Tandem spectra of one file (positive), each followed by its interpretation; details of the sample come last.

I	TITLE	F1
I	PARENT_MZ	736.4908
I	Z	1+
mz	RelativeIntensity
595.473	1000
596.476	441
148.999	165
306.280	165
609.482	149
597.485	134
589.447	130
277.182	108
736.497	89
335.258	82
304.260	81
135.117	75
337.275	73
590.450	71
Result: PE 36:6, C41H70NO8P, [M+H]+; phosphatidylethanolamine by its class-specific fragments. Sum composition; the individual chains are not resolved. Elutes at 584 s.
Peak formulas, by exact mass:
- 736.497 = C41H71NO8P+ precursor
- 597.485 = C39H65O4+
- 595.473 = C39H63O4+
- 337.275 = C21H37O3+
- 335.258 = C21H35O3+
- 306.280 = C20H36NO+
- 148.999 = C4H6O4P+
- 135.117 = C10H15+

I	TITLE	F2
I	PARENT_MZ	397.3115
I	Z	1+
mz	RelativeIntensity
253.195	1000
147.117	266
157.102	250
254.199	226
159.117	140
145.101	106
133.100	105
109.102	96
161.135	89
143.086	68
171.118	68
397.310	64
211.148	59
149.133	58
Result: Composition C27H41O2+; not identified further. Elutes at 385 s.
Peak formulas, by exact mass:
- 397.310 = C27H41O2+ precursor
- 253.195 = C19H25+
- 211.148 = C16H19+
- 159.117 = C12H15+
- 157.102 = C12H13+
- 149.133 = C11H17+
- 147.117 = C11H15+
- 145.101 = C11H13+
- 143.086 = C11H11+
- 133.100 = C10H13+
- 109.102 = C8H13+

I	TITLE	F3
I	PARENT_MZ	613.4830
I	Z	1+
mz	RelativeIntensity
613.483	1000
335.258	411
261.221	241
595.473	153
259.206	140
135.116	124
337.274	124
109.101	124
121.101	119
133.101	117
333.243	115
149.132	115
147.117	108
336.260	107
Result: Composition C39H65O5+; not identified further. Likely class: Glycerolipids. Elutes at 577 s.
Peak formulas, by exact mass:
- 613.483 = C39H65O5+ precursor
- 595.473 = C39H63O4+ (loss of H2O)
- 337.274 = C21H37O3+
- 335.258 = C21H35O3+
- 333.243 = C21H33O3+
- 261.221 = C18H29O+
- 259.206 = C18H27O+
- 149.132 = C11H17+
- 147.117 = C11H15+
- 135.116 = C10H15+
- 133.101 = C10H13+
- 121.101 = C9H13+
- 109.101 = C8H13+

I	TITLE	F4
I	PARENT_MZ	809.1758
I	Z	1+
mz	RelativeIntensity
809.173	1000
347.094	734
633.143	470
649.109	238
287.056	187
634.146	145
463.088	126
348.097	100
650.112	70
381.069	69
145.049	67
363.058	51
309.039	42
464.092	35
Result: C33H38NaO22+; most likely C33H38O22 as [M+Na]+. No structure assigned. Elutes at 157 s.
Peak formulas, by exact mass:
- 809.173 = C33H38NaO22+ precursor
- 633.143 = C27H30NaO16+
- 463.088 = C21H19O12+
- 347.094 = C12H20NaO10+
- 309.039 = C17H9O6+
- 287.056 = C15H11O6+
- 145.049 = C6H9O4+

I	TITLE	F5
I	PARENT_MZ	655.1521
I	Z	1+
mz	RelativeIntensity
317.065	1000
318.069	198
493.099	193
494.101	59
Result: C28H31O18+; most likely C28H30O18 as [M+H]+. No structure assigned. Likely class: Flavonoids. Elutes at 199 s.
Peak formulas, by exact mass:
- 493.099 = C22H21O13+
- 317.065 = C16H13O7+

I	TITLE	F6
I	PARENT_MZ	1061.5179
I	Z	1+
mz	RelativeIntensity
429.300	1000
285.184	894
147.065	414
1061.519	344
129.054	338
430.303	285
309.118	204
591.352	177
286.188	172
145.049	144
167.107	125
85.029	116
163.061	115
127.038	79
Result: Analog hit: Pseudoprotogracillin | CC1=C(CCC(C)COC2OC(CO)C(O)C(O)C2O)OC2CC3C4CC=C5CC(OC6OC(CO)C(O)C(OC7OC(CO)C(O)C(O)C7O)C6OC6OC(C)C(O)C(O)C6O)CCC5(C)C4CCC3(C)C12 | [M+H]+ | delta +13.9793 | +O -H2. 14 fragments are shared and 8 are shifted. Likely C51H80O23, observed as [M+H]+. The link is tentative. Elutes at 255 s.
Peak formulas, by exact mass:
- 1061.519 = C51H81O23+ precursor
- 591.352 = C33H51O9+
- 429.300 = C27H41O4+
- 309.118 = C12H21O9+
- 285.184 = C19H25O2+
- 167.107 = C10H15O2+
- 163.061 = C6H11O5+
- 147.065 = C6H11O4+
- 145.049 = C6H9O4+
- 129.054 = C6H9O3+
- 127.038 = C6H7O3+
- 85.029 = C4H5O2+

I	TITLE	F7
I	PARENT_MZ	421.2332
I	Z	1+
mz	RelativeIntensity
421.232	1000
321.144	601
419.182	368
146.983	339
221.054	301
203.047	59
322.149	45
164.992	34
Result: C18H39NaO7P+; most likely C18H39O7P as [M+Na]+. No structure assigned. Likely class: Organic phosphoric acids and derivatives. Elutes at 439 s.
Peak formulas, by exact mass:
- 421.232 = C18H39NaO7P+ precursor
- 321.144 = C12H27NaO6P+
- 164.992 = C2H7NaO5P+
- 146.983 = C2H5NaO4P+
Structure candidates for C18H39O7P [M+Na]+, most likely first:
- Tri(butoxyethyl)phosphate, CCCCOCCOP(=O)(OCCOCCCC)OCCOCCCC 17%
- other 83%

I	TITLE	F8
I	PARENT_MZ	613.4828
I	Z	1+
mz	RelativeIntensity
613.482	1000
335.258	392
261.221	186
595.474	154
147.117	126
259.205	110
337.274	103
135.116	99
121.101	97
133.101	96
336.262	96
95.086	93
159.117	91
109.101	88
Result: Composition C39H65O5+; not identified further. Likely class: Glycerolipids. Elutes at 611 s.
Peak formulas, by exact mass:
- 613.482 = C39H65O5+ precursor
- 595.474 = C39H63O4+ (loss of H2O)
- 337.274 = C21H37O3+
- 335.258 = C21H35O3+
- 261.221 = C18H29O+
- 259.205 = C18H27O+
- 159.117 = C12H15+
- 147.117 = C11H15+
- 135.116 = C10H15+
- 133.101 = C10H13+
- 121.101 = C9H13+
- 109.101 = C8H13+
- 95.086 = C7H11+

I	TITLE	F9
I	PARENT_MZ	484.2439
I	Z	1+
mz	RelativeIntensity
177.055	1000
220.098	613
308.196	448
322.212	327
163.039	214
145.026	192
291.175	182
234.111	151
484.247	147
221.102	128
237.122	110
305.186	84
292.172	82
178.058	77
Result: [M+H]+ of C26H33N3O6: Caffeoyl,feruloyl-spermidine, COc1cc(C=CC(=O)NCCCCNCCCNC(=O)C=Cc2ccc(O)c(O)c2)ccc1O, or an isomer much like it. Elutes at 215 s.
Peak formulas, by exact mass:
- 484.247 = C26H34N3O6+ precursor
- 322.212 = C17H28N3O3+
- 308.196 = C16H26N3O3+
- 305.186 = C17H25N2O3+
- 291.175 = C21H23O+
- 237.122 = C12H17N2O3+
- 177.055 = C10H9O3+
- 163.039 = C9H7O3+
Structure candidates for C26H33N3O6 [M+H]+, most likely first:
- Caffeoyl,feruloyl-spermidine, COc1cc(C=CC(=O)NCCCCNCCCNC(=O)C=Cc2ccc(O)c(O)c2)ccc1O 19%
- COc1cc(C=CC(=O)N(CCCCN)CCCNC(=O)C=Cc2ccc(O)c(O)c2)ccc1O (in silico) 3%
- other 78%

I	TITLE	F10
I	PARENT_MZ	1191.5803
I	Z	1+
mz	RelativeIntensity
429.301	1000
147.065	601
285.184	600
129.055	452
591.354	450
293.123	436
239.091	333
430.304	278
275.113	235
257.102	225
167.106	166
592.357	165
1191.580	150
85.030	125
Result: Composition C57H91O26+; not identified further. Elutes at 259 s.
Peak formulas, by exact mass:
- 1191.580 = C57H91O26+ precursor
- 429.301 = C27H41O4+
- 293.123 = C12H21O8+
- 285.184 = C19H25O2+
- 275.113 = C12H19O7+
- 257.102 = C12H17O6+
- 239.091 = C12H15O5+
- 167.106 = C10H15O2+
- 147.065 = C6H11O4+
- 129.055 = C6H9O3+

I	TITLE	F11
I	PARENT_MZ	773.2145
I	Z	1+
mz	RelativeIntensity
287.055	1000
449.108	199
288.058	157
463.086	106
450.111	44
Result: Composition C33H41O21+; not identified further. Likely class: Flavonoids. Elutes at 175 s.
Peak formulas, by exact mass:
- 463.086 = C21H19O12+
- 449.108 = C21H21O11+
- 287.055 = C15H11O6+

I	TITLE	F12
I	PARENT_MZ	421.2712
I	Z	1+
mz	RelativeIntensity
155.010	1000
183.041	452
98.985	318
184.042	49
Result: Composition C21H42O6P+; not identified further. This ion alone may not settle the call. Elutes at 473 s.
Peak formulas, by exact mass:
- 183.041 = C5H12O5P+
- 155.010 = C3H8O5P+
- 98.985 = H4O4P+

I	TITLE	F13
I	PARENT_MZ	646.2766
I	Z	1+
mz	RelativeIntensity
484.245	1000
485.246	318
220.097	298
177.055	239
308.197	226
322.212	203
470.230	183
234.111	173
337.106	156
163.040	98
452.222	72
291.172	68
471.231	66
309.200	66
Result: C35H40N3O9+; most likely C35H39N3O9 as [M+H]+. No structure assigned. Likely class: Cinnamic acids and derivatives. Elutes at 272 s.
Peak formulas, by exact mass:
- 484.245 = C26H34N3O6+
- 470.230 = C25H32N3O6+
- 452.222 = C30H30NO3+
- 337.106 = C20H17O5+
- 322.212 = C17H28N3O3+
- 308.197 = C16H26N3O3+
- 291.172 = C16H23N2O3+
- 220.097 = C12H14NO3+
- 177.055 = C10H9O3+
Structure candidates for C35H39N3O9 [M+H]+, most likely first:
- COc1cc(C=CC(=O)NCCCN(CCCCNC(=O)C=Cc2ccc(O)c(O)c2)C(=O)C=Cc2ccc(O)c(O)c2)ccc1O 27%
- COc1cc(C=CC(=O)NCCCCN(CCCNC(=O)C=Cc2ccc(O)c(O)c2)C(=O)C=Cc2ccc(O)c(O)c2)ccc1O (in silico) 9%
- other 64%

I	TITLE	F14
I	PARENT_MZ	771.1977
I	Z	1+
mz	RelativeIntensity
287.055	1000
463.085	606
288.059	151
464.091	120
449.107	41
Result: C33H39O21+; most likely C33H38O21 as [M+H]+. No structure assigned. Likely class: Flavonoids. Elutes at 178 s.
Peak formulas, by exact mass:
- 463.085 = C21H19O12+
- 449.107 = C21H21O11+
- 287.055 = C15H11O6+

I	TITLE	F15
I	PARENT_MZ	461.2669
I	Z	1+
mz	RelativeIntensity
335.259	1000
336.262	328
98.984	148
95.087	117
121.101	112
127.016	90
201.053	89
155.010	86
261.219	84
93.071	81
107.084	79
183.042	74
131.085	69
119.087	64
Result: C23H42O7P+; most likely C23H41O7P as [M+H]+. No structure assigned. Likely class: Glycerophospholipids. Elutes at 426 s.
Peak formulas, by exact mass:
- 335.259 = C21H35O3+
- 201.053 = C5H14O6P+
- 183.042 = C5H12O5P+
- 155.010 = C3H8O5P+
- 131.085 = C10H11+
- 127.016 = C2H8O4P+
- 121.101 = C9H13+
- 98.984 = H4O4P+
- 93.071 = C7H9+
Structure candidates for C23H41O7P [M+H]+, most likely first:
- CCC=CCC=CCC=CCCCCCCCC(=O)OCC(O)COP(=O)(O)OCC 44%
- CCC=CCC=CCC=CCCCCCCCC(=O)OC(CO)COP(=O)(O)OCC (in silico) 4%
- other 52%

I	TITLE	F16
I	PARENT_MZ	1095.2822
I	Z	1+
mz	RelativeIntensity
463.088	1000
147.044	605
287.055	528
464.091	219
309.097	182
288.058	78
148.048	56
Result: Composition C48H55O29+; not identified further. Likely class: Flavonoids. Elutes at 218 s.
Peak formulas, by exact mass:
- 463.088 = C21H19O12+
- 309.097 = C15H17O7+
- 287.055 = C15H11O6+
- 147.044 = C9H7O2+

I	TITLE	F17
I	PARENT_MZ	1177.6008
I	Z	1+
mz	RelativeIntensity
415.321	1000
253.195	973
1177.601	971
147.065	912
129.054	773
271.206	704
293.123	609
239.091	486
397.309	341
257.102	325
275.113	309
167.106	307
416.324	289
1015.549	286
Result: Composition C57H93O25+; not identified further. Likely class: Steroids and steroid derivatives. Elutes at 280 s.
Peak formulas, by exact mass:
- 1177.601 = C57H93O25+ precursor
- 1015.549 = C51H83O20+
- 415.321 = C27H43O3+
- 397.309 = C27H41O2+
- 293.123 = C12H21O8+
- 275.113 = C12H19O7+
- 271.206 = C19H27O+
- 257.102 = C12H17O6+
- 253.195 = C19H25+
- 239.091 = C12H15O5+
- 167.106 = C10H15O2+
- 147.065 = C6H11O4+
- 129.054 = C6H9O3+
Structure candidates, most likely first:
- CC1=C(CCC(C)COC2OC(CO)C(O)C(O)C2O)OC2CC3C4CC=C5CC(OC6OC(CO)C(OC7OC(C)C(OC8OC(C)C(O)C(O)C8O)C(O)C7O)C(O)C6OC6OC(C)C(O)C(O)C6O)CCC5(C)C4CCC3(C)C12 as [M+H]+ 30%
- CC1CCC2(OC1)OC1CC3C4CC=C5CC(OC6OC(CO)C(OC7OC(C)C(OC8OC(C)C(O)C(O)C8OC8OC(CO)C(O)C(O)C8O)C(O)C7O)C(O)C6OC6OC(C)C(O)C(O)C6O)CCC5(C)C4CCC3(C)C1C2C as [M+H]+ 16%
- Dichotomin, CC(CCC1(O)OC2CC3C4CC=C5CC(OC6OC(CO)C(OC7OC(C)C(OC8OC(C)C(O)C(O)C8O)C(O)C7O)C(O)C6OC6OC(C)C(O)C(O)C6O)CCC5(C)C4CCC3(C)C2C1C)COC1OC(CO)C(O)C(O)C1O as [M+H-H2O]+ 5%
- other 49%

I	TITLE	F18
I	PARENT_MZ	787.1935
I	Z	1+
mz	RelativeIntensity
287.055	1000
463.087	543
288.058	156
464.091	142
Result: C33H39O22+; most likely C33H38O22 as [M+H]+. No structure assigned. Likely class: Flavonoids. Elutes at 162 s.
Peak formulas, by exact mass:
- 463.087 = C21H19O12+
- 287.055 = C15H11O6+
Structure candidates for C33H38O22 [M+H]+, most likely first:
- Kaempferol 3-sophoroside 7-glucuronide, O=C(O)C1OC(Oc2cc(O)c3c(=O)c(OC4OC(CO)C(O)C(O)C4OC4OC(CO)C(O)C(O)C4O)c(-c4ccc(O)cc4)oc3c2)C(O)C(O)C1O 22%
- other 78%

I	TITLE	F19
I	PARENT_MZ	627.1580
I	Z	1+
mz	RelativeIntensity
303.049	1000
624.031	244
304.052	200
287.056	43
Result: Composition C27H31O17+; not identified further. Likely class: Flavonoids. Elutes at 211 s.
Peak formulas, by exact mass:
- 303.049 = C15H11O7+
- 287.056 = C15H11O6+
Structure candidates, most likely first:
- Delphinidin 3,5-diglucoside, OCC1OC(Oc2cc3c(OC4OC(CO)C(O)C(O)C4O)cc(O)cc3[o+]c2-c2cc(O)c(O)c(O)c2)C(O)C(O)C1O as [M]+ 18%
- q-Gal-glu, O=c1c(OC2OC(CO)C(O)C(O)C2O)c(-c2ccc(O)c(O)c2)oc2cc(OC3OC(CO)C(O)C(O)C3O)cc(O)c12 as [M+H]+ 8%
- other 74%

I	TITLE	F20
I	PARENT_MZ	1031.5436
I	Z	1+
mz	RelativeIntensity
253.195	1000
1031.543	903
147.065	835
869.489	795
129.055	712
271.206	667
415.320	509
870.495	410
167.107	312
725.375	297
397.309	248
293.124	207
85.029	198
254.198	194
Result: Composition C51H83O21+; not identified further. Likely class: Steroids and steroid derivatives. Elutes at 280 s.
Peak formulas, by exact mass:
- 1031.543 = C51H83O21+ precursor
- 870.495 = C45H74O16+•
- 869.489 = C45H73O16+
- 725.375 = C37H57O14+
- 415.320 = C27H43O3+
- 397.309 = C27H41O2+
- 293.124 = C12H21O8+
- 271.206 = C19H27O+
- 253.195 = C19H25+
- 167.107 = C10H15O2+
- 147.065 = C6H11O4+
- 129.055 = C6H9O3+
- 85.029 = C4H5O2+
Structure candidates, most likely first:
- Protodioscin, CC(CCC1(O)OC2CC3C4CC=C5CC(OC6OC(CO)C(OC7OC(C)C(O)C(O)C7O)C(O)C6OC6OC(C)C(O)C(O)C6O)CCC5(C)C4CCC3(C)C2C1C)COC1OC(CO)C(O)C(O)C1O as [M+H-H2O]+ 29%
- Pseudoprotodioscin, CC1=C(CCC(C)COC2OC(CO)C(O)C(O)C2O)OC2CC3C4CC=C5CC(OC6OC(CO)C(OC7OC(C)C(O)C(O)C7O)C(O)C6OC6OC(C)C(O)C(O)C6O)CCC5(C)C4CCC3(C)C12 as [M+H]+ 6%
- CC(CCC1(O)OC2CC3C4CC=C5CC(OC6OC(CO)C(O)C(OC7OC(C)C(O)C(O)C7O)C6OC6OC(C)C(O)C(O)C6O)CCC5(C)C4CCC3(C)C2C1C)COC1OC(CO)C(O)C(O)C1O as [M+H-H2O]+ 4%
- other 61%

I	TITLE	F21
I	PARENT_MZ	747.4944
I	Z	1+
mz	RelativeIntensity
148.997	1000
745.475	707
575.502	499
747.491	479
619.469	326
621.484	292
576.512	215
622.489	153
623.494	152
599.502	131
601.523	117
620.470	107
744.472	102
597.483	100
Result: [M+Na]+ of C41H73O8P: CCCCCC=CCC=CCCCCCCCC(=O)OCC(COP(=O)(O)OCC)OC(=O)CCCCCCCC=CCC=CCCCCC, or an isomer much like it. Likely class: Glycerophospholipids. Elutes at 614 s.
Peak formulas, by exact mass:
- 747.491 = C41H73NaO8P+ precursor
- 148.997 = C2H7NaO4P+
Structure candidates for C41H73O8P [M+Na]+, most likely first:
- CCCCCC=CCC=CCCCCCCCC(=O)OCC(COP(=O)(O)OCC)OC(=O)CCCCCCCC=CCC=CCCCCC 35%
- CCCCCC=CCC=CCC=CCC=CCCCC(=O)OC(COC(=O)CCCCCCCCCCCCCCC)COP(=O)(O)OCC 9%
- CCCCC=CCC=CCCCCCCCC(=O)OCC(COP(=O)(O)OCC)OC(=O)CCCCCCCC=CCC=CCCCCCC 3%
- other 53%

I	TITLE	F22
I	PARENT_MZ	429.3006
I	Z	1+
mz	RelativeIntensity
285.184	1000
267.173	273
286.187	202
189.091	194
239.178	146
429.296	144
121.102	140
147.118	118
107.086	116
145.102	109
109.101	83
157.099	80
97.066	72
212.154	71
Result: C27H41O4+; most likely C27H40O4 as [M+H]+. No structure assigned. Elutes at 365 s.
Peak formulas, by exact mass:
- 429.296 = C27H41O4+ precursor
- 285.184 = C19H25O2+
- 239.178 = C18H23+
- 189.091 = C12H13O2+
- 145.102 = C11H13+
- 121.102 = C9H13+
- 109.101 = C8H13+
- 107.086 = C8H11+

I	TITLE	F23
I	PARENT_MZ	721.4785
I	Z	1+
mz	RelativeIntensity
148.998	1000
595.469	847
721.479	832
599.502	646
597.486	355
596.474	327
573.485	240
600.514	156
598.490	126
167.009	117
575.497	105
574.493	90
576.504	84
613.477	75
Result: [M+Na]+ of C39H71O8P: CCC=CCC=CCC=CCCCCCCCC(=O)OC(COC(=O)CCCCCCCCCCCCCCC)COP(=O)(O)OCC, or an isomer much like it. Likely class: Glycerophospholipids. Elutes at 558 s.
Peak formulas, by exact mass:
- 721.479 = C39H71NaO8P+ precursor
- 599.502 = C37H68NaO4+
- 597.486 = C37H66NaO4+
- 573.485 = C35H66NaO4+
- 148.998 = C2H7NaO4P+
Structure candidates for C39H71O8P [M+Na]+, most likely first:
- CCC=CCC=CCC=CCCCCCCCC(=O)OC(COC(=O)CCCCCCCCCCCCCCC)COP(=O)(O)OCC 22%
- CCCC=CCC=CCCCCCCCC(=O)OC(COC(=O)CCCCCCCC=CCCCCCCCC)COP(=O)(O)OCC 4%
- CCC=CCC=CCC=CCCCCCCCCCC(=O)OC(COC(=O)CCCCCCCCCCCCC)COP(=O)(O)OCC 3%
- other 71%

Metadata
Source given for the study: food metagenome
Acquired on: maXis
Preparation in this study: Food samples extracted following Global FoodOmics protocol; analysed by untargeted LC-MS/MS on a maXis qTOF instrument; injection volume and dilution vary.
Material: chive blossom
Method: dilution 1x
Title: GFOP - subsets - Qemistree
Tags: food, global foodomics
